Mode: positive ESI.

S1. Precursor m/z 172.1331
109.1015,100 (C8H13+); 100.1125,80; 67.0549,56 (C5H7+)
142.1465,27; 155.1066,18 (C9H15O2+); 110.1048,12
128.1434,11; 86.0969,11; 148.9770,11
130.9665,10; 95.0860,9 (C7H11+); 101.1158,8
113.1076,8; 119.0858,7 (C9H11+); 72.0815,7
83.0861,7 (C6H11+); 150.0141,6; 137.0961,6 (C9H13O+)
What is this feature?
Ion formula C9H18NO2+; adduct and structure open. Retention time: 3.5 min.

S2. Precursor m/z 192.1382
119.0493,100 (C8H7O+); 192.1382,70 (precursor); 128.0194,15
120.0526,12; 100.0761,6 (C5H10NO+); 129.0198,3
110.0089,3; 72.0451,3; 109.0652,2
135.0440,2; 130.0169,2; 107.9601,2
100.0248,2; 91.0547,2; 146.0297,1
What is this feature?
Ion formula C12H18NO+; adduct and structure open. Class: Benzene and substituted derivatives. Retention time: 4.0 min.

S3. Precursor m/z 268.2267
71.0862,100 (C5H11+); 251.2007,82 (C16H27O2+); 69.0706,64 (C5H9+)
99.0808,59 (C6H11O+); 83.0861,51 (C6H11+); 109.1016,51 (C8H13+)
95.0860,47 (C7H11+); 141.0910,44 (C8H13O2+); 81.0704,43 (C6H9+)
226.2525,40; 57.0707,38 (C4H9+); 135.1169,38 (C10H15+)
67.0550,35 (C5H7+); 97.1015,34 (C7H13+); 80.9484,32
60.0452,32 (C2H6NO+); 153.1272,23 (C10H17O+); 119.0857,20 (C9H11+)
Annotation?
Ion formula C16H30NO2+; adduct and structure open. Retention time: 4.7 min.

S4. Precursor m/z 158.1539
158.1539,100 (precursor); 102.0917,39 (C5H12NO+); 106.9923,15
125.0026,13; 57.0707,9 (C4H9+); 97.0081,7
72.0814,6 (C4H10N+); 128.9509,5; 90.9772,5
113.9640,5; 78.9976,4; 95.0860,4 (C7H11+)
98.0969,3 (C6H12N+); 55.9352,3; 135.9454,3
131.9743,2; 103.0951,2; 146.9612,2
Annotation?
Ion formula C9H20NO+; adduct and structure open. Retention time: 4.1 min.

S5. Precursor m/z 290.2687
290.2687,100 (precursor); 242.2477,33 (C15H32NO+); 88.0762,9 (C4H10NO+)
122.0814,8 (C4H12NO3+); 74.0606,6 (C3H8NO+); 56.0503,6 (C3H6N+)
243.2516,5; 118.0865,4 (C5H12NO2+); 58.0659,4 (C3H8N+)
57.0707,3 (C4H9+); 272.2583,2 (C16H34NO2+); 90.9771,2
71.0862,2 (C5H11+); 86.0605,1; 91.8870,1
164.9205,1; 175.9657,1; 244.8701,1
What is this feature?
Likely formula C16H35NO3 ([M+H]+, ion C16H36NO3+). Class: Organonitrogen compounds. Retention time: 4.3 min.
Chance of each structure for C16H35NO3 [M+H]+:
- N,N-bis(2-hydroxyethyl)dodecan-1-amine oxide, CCCCCCCCCCCC[N+]([O-])(CCO)CCO: 0.49
- not listed: 0.51

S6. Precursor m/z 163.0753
105.0338,100 (C7H5O+); 163.0753,27 (precursor); 100.0247,22
140.0296,16; 139.9822,15; 57.0707,10
62.9825,8; 89.0603,7; 116.9664,7
106.0371,6; 118.0354,5; 82.0142,5
83.0610,4; 80.9455,4; 84.9603,4
55.0551,4 (C4H7+); 113.9642,4; 124.0870,4
Identity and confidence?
Ion formula C10H11O2+; adduct and structure open. Retention time: 3.9 min.
Chance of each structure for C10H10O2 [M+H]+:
- Allyl benzoate, C=CCOC(=O)c1ccccc1: 0.30
- Benzoylacetone, CC(=O)CC(=O)c1ccccc1: 0.04
- not listed: 0.66

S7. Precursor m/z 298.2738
81.0704,100 (C6H9+); 95.0860,94 (C7H11+); 69.0705,93 (C5H9+)
83.0861,90 (C6H11+); 97.1016,88 (C7H13+); 57.0707,66 (C4H9+)
245.2264,51 (C18H29+); 109.1014,49 (C8H13+); 263.2366,48 (C18H31O+)
123.1169,47 (C9H15+); 71.0862,46 (C5H11+); 133.1012,41 (C10H13+)
111.1171,37 (C8H15+); 298.2736,34 (precursor); 147.1168,28 (C11H15+)
67.0549,28 (C5H7+); 55.0550,27 (C4H7+); 155.1430,27 (C10H19O+)
Identity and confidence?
Ion formula C18H36NO2+; adduct and structure open. Retention time: 4.6 min.

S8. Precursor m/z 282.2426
85.1018,100 (C6H13+); 113.0963,88 (C7H13O+); 69.0706,80 (C5H9+)
83.0861,67 (C6H11+); 265.2159,60 (C17H29O2+); 155.1067,59 (C9H15O2+)
135.1169,56 (C10H15+); 109.1016,50 (C8H13+); 95.0860,49 (C7H11+)
240.2687,44; 60.0452,43 (C2H6NO+); 57.0707,40 (C4H9+)
81.0704,40 (C6H9+); 97.1016,31 (C7H13+); 119.0858,28 (C9H11+)
67.0550,25 (C5H7+); 241.2718,25; 247.2058,25 (C17H27O+)
Annotation?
Ion formula C17H32NO2+; adduct and structure open. Retention time: 5.0 min.

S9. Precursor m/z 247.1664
124.0870,100 (C6H10N3+); 88.0762,32; 106.0866,21
228.2321,20; 70.0658,12 (C4H8N+); 125.0903,9
102.0916,8; 57.0707,7 (C4H9+); 229.2358,7
148.0869,5 (C8H10N3+); 89.0794,3; 71.0862,3
202.2164,2; 224.9276,2; 64.9781,2
Identity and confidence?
Ion formula C12H19N6+; adduct and structure open. Retention time: 3.7 min.

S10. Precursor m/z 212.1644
81.0705,100 (C6H9+); 149.1325,97 (C11H17+); 93.0704,72 (C7H9+)
67.0549,70 (C5H7+); 107.0859,45 (C8H11+); 212.1642,38 (precursor)
83.0861,36 (C6H11+); 135.1169,35 (C10H15+); 159.1168,33 (C12H15+)
195.1382,32 (C12H19O2+); 133.1012,29 (C10H13+); 166.1589,28 (C11H20N+)
88.0762,27; 95.0860,26 (C7H11+); 121.1014,24 (C9H13+)
69.0705,24 (C5H9+); 79.0549,22 (C6H7+); 177.1277,21 (C12H17O+)
What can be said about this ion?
Ion formula C12H22NO2+; adduct and structure open. Retention time: 3.5 min.

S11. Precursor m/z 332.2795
81.0705,100 (C6H9+); 279.2316,87 (C18H31O2+); 109.1015,65 (C8H13+)
67.0549,64 (C5H7+); 57.0707,63 (C4H9+); 95.0860,59 (C7H11+)
172.1332,51 (C9H18NO2+); 121.1014,45 (C9H13+); 261.2211,43 (C18H29O+)
123.1171,42 (C9H15+); 135.1169,38 (C10H15+); 71.0862,34 (C5H11+)
173.1171,34 (C9H17O3+); 93.0703,30 (C7H9+); 296.2581,28 (C18H34NO2+)
139.1118,28 (C9H15O+); 155.1066,25 (C9H15O2+); 69.0705,25 (C5H9+)
Identity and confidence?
Ion formula C18H38NO4+; adduct and structure open. Retention time: 4.1 min.

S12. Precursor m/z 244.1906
226.1799,100 (C13H24NO2+); 180.1745,29 (C12H22N+); 208.1696,17 (C13H22NO+)
227.1832,15; 163.1481,13 (C12H19+); 81.0704,10 (C6H9+)
95.0860,8 (C7H11+); 83.0861,8 (C6H11+); 121.1014,7 (C9H13+)
107.0858,6 (C8H11+); 226.2168,6; 181.1588,5 (C12H21O+)
173.1328,5 (C13H17+); 100.0764,5 (C5H10NO+); 69.0707,4 (C5H9+)
198.1857,4 (C12H24NO+); 97.1017,4; 67.0551,4
Identity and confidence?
Likely formula C13H25NO3 ([M+H]+, ion C13H26NO3+). Class: Fatty Acyls. Retention time: 3.8 min.
Chance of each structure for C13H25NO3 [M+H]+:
- 13-amino-13-oxotridecanoic acid, NC(=O)CCCCCCCCCCCC(=O)O (in silico): 0.21
- not listed: 0.79

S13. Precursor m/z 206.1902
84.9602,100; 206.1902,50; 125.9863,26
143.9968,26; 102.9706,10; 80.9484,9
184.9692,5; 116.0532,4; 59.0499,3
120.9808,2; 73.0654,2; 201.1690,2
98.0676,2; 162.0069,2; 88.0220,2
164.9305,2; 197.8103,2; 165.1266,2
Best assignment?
No annotation. Retention time: 3.7 min.

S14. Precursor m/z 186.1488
81.0704,100 (C6H9+); 67.0549,48 (C5H7+); 85.0653,33 (C5H9O+)
123.1169,31 (C9H15+); 133.1012,27 (C10H13+); 151.1117,20 (C10H15O+)
71.0498,15 (C4H7O+); 169.1222,15 (C10H17O2+); 109.1014,13 (C8H13+)
91.0547,10 (C7H7+); 163.9401,8; 119.9754,7
55.9352,7; 83.0861,7 (C6H11+); 55.0550,7 (C4H7+)
82.0738,7; 107.0858,6 (C8H11+); 105.9351,6
What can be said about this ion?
Ion formula C10H20NO2+; adduct and structure open. Retention time: 3.1 min.

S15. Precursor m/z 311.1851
209.1172,100 (C12H17O3+); 237.1120,85 (C13H17O4+); 277.2160,18
57.0707,17 (C4H9+); 210.1205,17; 255.1226,15 (C13H19O5+)
238.1155,12; 193.1588,7 (C13H21O+); 293.1747,7 (C17H25O4+)
195.1384,7 (C12H19O2+); 67.0550,7 (C5H7+); 153.0547,6 (C8H9O3+)
137.0960,6 (C9H13O+); 81.0705,6 (C6H9+); 90.9771,6
141.1273,6 (C9H17O+); 295.2263,6; 95.0861,6 (C7H11+)
Annotation?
Best ion formula, uncertain: C17H27O5+. Retention time: 4.6 min.

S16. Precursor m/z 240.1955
95.0860,100 (C7H11+); 81.0705,61 (C6H9+); 121.1015,49 (C9H13+)
100.1124,42; 109.1015,40 (C8H13+); 69.0706,38 (C5H9+)
67.0549,34 (C5H7+); 93.0703,30 (C7H9+); 187.1481,28 (C14H19+)
198.2218,28; 107.0859,25 (C8H11+); 135.1170,24 (C10H15+)
97.1017,23 (C7H13+); 223.1691,23 (C14H23O2+); 83.0860,20 (C6H11+)
159.9692,15; 177.1638,15 (C13H21+); 55.0550,14 (C4H7+)
Best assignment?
Ion formula C14H26NO2+; adduct and structure open. Retention time: 4.2 min.

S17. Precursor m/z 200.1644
81.0705,100 (C6H9+); 95.0860,87 (C7H11+); 85.0653,54 (C5H9O+)
147.1168,51 (C11H15+); 128.9509,48; 67.0549,42 (C5H7+)
131.9743,39; 165.1274,35 (C11H17O+); 71.0498,24 (C4H7O+)
128.1435,22; 69.0706,19 (C5H9+); 158.9613,17
183.1379,16 (C11H19O2+); 105.0702,15 (C8H9+); 123.1169,15 (C9H15+)
119.0857,15 (C9H11+); 159.9692,15; 146.9613,14
Identity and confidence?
Ion formula C11H22NO2+; adduct and structure open. Retention time: 3.4 min.

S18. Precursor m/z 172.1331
109.1015,100 (C8H13+); 67.0549,59 (C5H7+); 155.1066,19 (C9H15O2+)
110.1048,11; 119.0857,9 (C9H11+); 100.1124,7
95.0860,7 (C7H11+); 137.0961,6 (C9H13O+); 83.0861,5 (C6H11+)
81.0704,5 (C6H9+); 111.0807,4 (C7H11O+); 68.0583,4
59.0499,4; 71.0498,3; 91.0547,3
130.9665,3; 148.9770,3; 93.0703,3
What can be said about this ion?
Likely formula C9H14O2 ([M+NH4]+, ion C9H18NO2+). Retention time: 2.6 min.

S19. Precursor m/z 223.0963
149.0233,100 (C8H5O3+); 177.0546,19 (C10H9O3+); 113.9640,13
141.9586,10; 150.0266,9; 159.9691,6
155.9746,5; 177.9563,4; 200.9724,4
178.0578,2; 137.9642,2; 156.9825,2
165.0546,2; 93.0704,2; 159.9459,2
164.9299,2; 182.9618,2; 131.9744,1
Best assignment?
[M+H]+ of C12H14O4: Diethyl phthalate, CCOC(=O)c1ccccc1C(=O)OCC. Class: Benzene and substituted derivatives. Retention time: 4.4 min.
Chance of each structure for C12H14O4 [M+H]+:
- Diethyl phthalate, CCOC(=O)c1ccccc1C(=O)OCC: 0.95
- not listed: 0.05

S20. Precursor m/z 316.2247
316.2244,100 (precursor); 95.0859,9 (C7H11+); 226.0434,8
149.0598,8 (C9H9O2+); 224.0655,7; 225.0427,6
150.0630,6; 109.1015,6 (C8H13+); 225.0606,5
81.0704,5 (C6H9+); 97.1014,5 (C7H13+); 83.0860,4 (C6H11+)
69.0706,3 (C5H9+); 245.2259,3 (C18H29+); 90.9773,3
227.0392,3; 57.0707,3 (C4H9+); 105.0340,3 (C7H5O+)
Best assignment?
Ion formula C18H31NNaO2+; adduct and structure open. Another ion of the same compound would help confirm this. Retention time: 5.1 min.

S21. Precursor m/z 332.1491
149.0597,100 (C9H9O2+); 150.0630,12; 105.0338,8 (C7H5O+ benzoyl)
223.0637,5; 225.0424,3; 128.9534,3
299.0614,1; 90.9771,1; 80.9485,1
Which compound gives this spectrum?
[M+NH4]+ of C18H18O5: Diethylene glycol dibenzoate, O=C(OCCOCCOC(=O)c1ccccc1)c1ccccc1. Class: Benzene and substituted derivatives. Retention time: 5.0 min.
Chance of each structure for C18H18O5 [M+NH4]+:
- Diethylene glycol dibenzoate, O=C(OCCOCCOC(=O)c1ccccc1)c1ccccc1: 0.97
- not listed: 0.03

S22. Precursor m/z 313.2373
277.2161,100 (C18H29O2+); 179.1429,96 (C12H19O+); 57.0707,84 (C4H9+)
81.0705,57 (C6H9+); 278.2196,56; 295.2265,53 (C18H31O3+)
95.0860,46 (C7H11+); 67.0550,44 (C5H7+); 109.1016,39 (C8H13+)
85.1017,38 (C6H13+); 121.1014,34 (C9H13+); 127.1118,33 (C8H15O+)
113.0962,33 (C7H13O+); 180.1463,27; 133.1013,27 (C10H13+)
149.0597,27 (C9H9O2+); 147.1167,27 (C11H15+); 69.0705,26 (C5H9+)
What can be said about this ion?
Ion formula C18H33O4+; adduct and structure open. Retention time: 4.5 min.

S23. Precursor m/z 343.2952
240.2320,100 (C15H30NO+); 80.9484,22; 241.2354,19
163.0752,12 (C10H11O2+); 105.0338,11 (C7H5O+); 82.9455,10
90.9771,8; 216.9225,6; 291.1958,6
270.9184,6; 308.6890,6; 222.2146,4
193.1570,4; 89.0602,4; 91.8872,4
145.8812,4; 56.0402,4
Which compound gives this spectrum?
Ion formula C19H39N2O3+; adduct and structure open. Class: Carboxylic acids and derivatives. Retention time: 4.2 min.

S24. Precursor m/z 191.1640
59.0499,100 (C3H7O+); 128.0193,30; 57.0706,20 (C4H9+)
110.0091,5; 105.9634,4; 60.0534,4
100.0248,4; 107.9602,3; 119.0493,2
82.0145,2; 129.0199,2; 91.8873,2
146.0301,2; 115.1122,1; 133.0647,1
68.9829,1; 167.9777,1; 119.9310,1
Which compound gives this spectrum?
Likely formula C10H22O3 ([M+H]+, ion C10H23O3+). Class: Organooxygen compounds. Retention time: 3.7 min.
Chance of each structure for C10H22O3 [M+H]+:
- 1-(1-butoxypropan-2-yloxy)propan-2-ol, CCCCOCC(C)OCC(C)O: 0.27
- 2-(2-butoxypropoxy)propan-1-ol, CCCCOC(C)COC(C)CO: 0.05
- 3-(3-butoxypropoxy)propan-1-ol, CCCCOCCCOCCCO (in silico): 0.03
- 1-(2-butoxypropoxy)propan-2-ol, CCCCOC(C)COCC(C)O: 0.03
- not listed: 0.62

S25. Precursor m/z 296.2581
57.0707,100 (C4H9+); 81.0705,80 (C6H9+); 95.0860,72 (C7H11+)
121.1013,71 (C9H13+); 135.1169,68 (C10H15+); 279.2316,60 (C18H31O2+)
67.0549,57 (C5H7+); 83.0861,51 (C6H11+); 109.1014,48 (C8H13+)
127.1118,44 (C8H15O+); 261.2210,42 (C18H29O+); 233.2265,39 (C17H29+)
107.0858,36 (C8H11+); 149.1324,34 (C11H17+); 93.0703,31 (C7H9+)
69.0706,30 (C5H9+); 79.0549,28 (C6H7+); 243.2107,25 (C18H27+)
Which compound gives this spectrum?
Ion formula C18H34NO2+; adduct and structure open. Retention time: 4.1 min.

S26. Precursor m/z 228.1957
95.0860,100 (C7H11+); 175.1481,60 (C13H19+); 109.1015,59 (C8H13+)
83.0861,43 (C6H11+); 81.0705,43 (C6H9+); 67.0549,28 (C5H7+)
97.1016,27 (C7H13+); 193.1587,23 (C13H21O+); 133.1012,22 (C10H13+)
69.0706,21 (C5H9+); 119.0857,20 (C9H11+); 55.0550,19 (C4H7+)
147.1169,12 (C11H15+); 93.0704,12 (C7H9+); 111.0807,10 (C7H11O+)
176.1515,10; 137.0960,9; 96.0893,9
What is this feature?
Ion formula C13H26NO2+; adduct and structure open. Class: Fatty Acyls. Retention time: 4.2 min.

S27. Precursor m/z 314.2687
109.1014,100 (C8H13+); 158.1175,81 (C8H16NO2+); 81.0704,77 (C6H9+)
95.0860,76 (C7H11+); 121.1013,62 (C9H13+); 279.2317,59 (C18H31O2+)
141.1273,55 (C9H17O+); 57.0706,54 (C4H9+); 71.0862,47 (C5H11+)
296.2582,47 (C18H34NO2+); 233.2261,37 (C17H29+); 67.0549,34 (C5H7+)
261.2213,33 (C18H29O+); 173.1171,33 (C9H17O3+); 135.1168,33 (C10H15+)
83.0861,32 (C6H11+); 172.1331,31 (C9H18NO2+); 141.0909,29 (C8H13O2+)
Identity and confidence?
Ion formula C18H36NO3+; adduct and structure open. Class: Fatty Acyls. Retention time: 4.8 min.

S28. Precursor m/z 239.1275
105.0338,100 (C7H5O+); 163.0752,90 (C10H11O2+); 59.0499,86 (C3H7O+)
164.0787,14; 100.1125,12; 198.2214,9
106.0372,8; 121.1013,6 (C9H13+); 69.0705,6 (C5H9+)
97.1015,5 (C7H13+); 167.1549,5; 57.0707,4 (C4H9+)
123.0807,4 (C8H11O+); 83.0859,4; 95.0861,4
90.9769,4; 80.9483,3; 81.0704,3
What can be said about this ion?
Likely formula C13H18O4 ([M+H]+, ion C13H19O4+). Class: Benzene and substituted derivatives. Retention time: 3.9 min.
Chance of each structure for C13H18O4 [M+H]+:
- 1-(1-hydroxypropan-2-yloxy)propan-2-yl benzoate, CC(CO)OCC(C)OC(=O)c1ccccc1: 0.05
- 3-(3-hydroxypropoxy)propyl benzoate, O=C(OCCCOCCCO)c1ccccc1: 0.04
- 1-(2-hydroxypropoxy)propan-2-yl benzoate, CC(O)COCC(C)OC(=O)c1ccccc1: 0.03
- not listed: 0.88

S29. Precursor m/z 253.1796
197.1171,100 (C11H17O3+); 57.0707,36 (C4H9+); 141.0546,34 (C7H9O3+)
212.2377,21; 60.0452,20; 128.9536,20
83.0862,19 (C6H11+); 253.1802,17 (precursor); 97.1017,16 (C7H13+)
109.1016,15 (C8H13+); 95.0861,13 (C7H11+); 179.1070,12 (C11H15O2+)
82.9455,12; 90.9772,12; 69.0707,11 (C5H9+)
91.8882,11; 81.0706,10 (C6H9+); 198.1213,10
What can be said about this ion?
Likely formula C15H24O3 ([M+H]+, ion C15H25O3+). Retention time: 5.0 min.

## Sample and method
Acquired on: Q Exactive
Study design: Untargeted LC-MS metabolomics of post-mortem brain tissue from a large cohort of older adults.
Run type: blank
Dataset: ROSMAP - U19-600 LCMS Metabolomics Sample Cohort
